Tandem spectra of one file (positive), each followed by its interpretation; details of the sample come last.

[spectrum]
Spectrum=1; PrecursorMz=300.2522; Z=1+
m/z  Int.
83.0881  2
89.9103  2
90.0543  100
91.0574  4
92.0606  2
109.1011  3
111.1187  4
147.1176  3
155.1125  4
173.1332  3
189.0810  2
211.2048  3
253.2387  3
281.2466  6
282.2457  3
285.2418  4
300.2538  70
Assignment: C17H34NO3+; most likely C17H33NO3 as [M+H]+. No structure assigned. Class: Carboxylic acids and derivatives. Retention 6.5 min.
Peak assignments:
- 300.2538 = C17H34NO3+ precursor
- 90.0543 = C3H8NO2+
Possible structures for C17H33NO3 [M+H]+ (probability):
- 2-[methyl(tetradecanoyl)amino]acetic acid, CCCCCCCCCCCCCC(=O)N(C)CC(=O)O: 13%
- Ala-C14:0, CCCCCCCCCCCCCC(=O)NC(C)C(=O)O: 5%
- something else: 82%

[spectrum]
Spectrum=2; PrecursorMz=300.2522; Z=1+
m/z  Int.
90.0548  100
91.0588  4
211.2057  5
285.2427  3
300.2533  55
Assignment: C17H34NO3+; most likely C17H33NO3 as [M+H]+. No structure assigned. Class: Carboxylic acids and derivatives. Retention 6.4 min.
Peak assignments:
- 300.2533 = C17H34NO3+ precursor
- 211.2057 = C14H27O+
- 90.0548 = C3H8NO2+
Possible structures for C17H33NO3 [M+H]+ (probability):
- 2-[methyl(tetradecanoyl)amino]acetic acid, CCCCCCCCCCCCCC(=O)N(C)CC(=O)O: 13%
- Ala-C14:0, CCCCCCCCCCCCCC(=O)NC(C)C(=O)O: 5%
- something else: 82%

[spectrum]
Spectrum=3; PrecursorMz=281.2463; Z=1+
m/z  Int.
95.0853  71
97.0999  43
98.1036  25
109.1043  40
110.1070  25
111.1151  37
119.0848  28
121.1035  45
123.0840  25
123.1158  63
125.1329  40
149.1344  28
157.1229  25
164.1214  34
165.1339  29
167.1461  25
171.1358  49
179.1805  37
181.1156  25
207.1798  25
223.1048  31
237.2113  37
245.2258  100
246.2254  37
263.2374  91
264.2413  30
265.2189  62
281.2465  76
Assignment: Composition C18H33O2+; not identified further. Retention 6.1 min.
Peak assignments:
- 281.2465 = C18H33O2+ precursor
- 265.2189 = C17H29O2+
- 263.2374 = C18H31O+
- 245.2258 = C18H29+
- 179.1805 = C13H23+
- 157.1229 = C9H17O2+
- 149.1344 = C11H17+
- 125.1329 = C9H17+
- 123.1158 = C9H15+
- 119.0848 = C9H11+
- 111.1151 = C8H15+
- 97.0999 = C7H13+
- 95.0853 = C7H11+

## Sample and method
Sample origin: Homo sapiens
Instrument: maXis
Study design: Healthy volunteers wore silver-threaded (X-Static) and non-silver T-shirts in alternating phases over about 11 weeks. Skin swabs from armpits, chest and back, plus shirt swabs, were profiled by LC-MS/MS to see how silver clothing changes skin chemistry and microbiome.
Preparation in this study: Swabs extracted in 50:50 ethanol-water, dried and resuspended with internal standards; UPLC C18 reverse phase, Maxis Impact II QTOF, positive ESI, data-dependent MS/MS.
This injection: clinical group: healthy; method: reverse phase C18, positive ESI, Maxis Impact II; time: Week 12; material: skin swab, chest
Dataset: Lululemon clothes study
